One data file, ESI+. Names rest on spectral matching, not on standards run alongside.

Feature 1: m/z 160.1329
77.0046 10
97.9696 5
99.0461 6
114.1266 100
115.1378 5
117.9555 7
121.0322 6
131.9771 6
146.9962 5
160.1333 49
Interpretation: The ion is C8H18NO2+. tR 1.8 min.
Peak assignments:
160.1333: precursor
114.1266: C7H16N+ (CH2O2 lost)

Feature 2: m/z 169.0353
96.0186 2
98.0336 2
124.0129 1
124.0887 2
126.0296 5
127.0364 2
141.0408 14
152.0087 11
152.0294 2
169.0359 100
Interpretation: [M+H]+, C5H4N4O3, O=c1[nH]c2[nH]c(=O)[nH]c(=O)c2[nH]1, Uric acid [level 2]. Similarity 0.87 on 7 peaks. tR 0.4 min.
Peak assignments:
169.0359: precursor
141.0408: C4H5N4O2+ (CO lost)
126.0296: C4H4N3O2+ (HNCO lost)
124.0129: C4H2N3O2+ (CH3NO lost)
98.0336: C3H4N3O+ (C2HNO2 lost)
96.0186: C3H2N3O+ (C2H3NO2 lost)

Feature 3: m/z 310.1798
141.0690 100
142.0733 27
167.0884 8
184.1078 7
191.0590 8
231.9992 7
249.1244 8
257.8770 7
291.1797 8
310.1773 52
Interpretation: The ion is C20H24NO2+. tR 2.6 min.
Peak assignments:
310.1773: precursor
141.0690: C11H9+

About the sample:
Organism or sample type: Homo sapiens
MS platform: maXis 4G
Preparation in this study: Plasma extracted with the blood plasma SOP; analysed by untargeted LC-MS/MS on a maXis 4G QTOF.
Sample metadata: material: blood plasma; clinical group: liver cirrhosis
Title: Nobel twin study blood plasma
Accession: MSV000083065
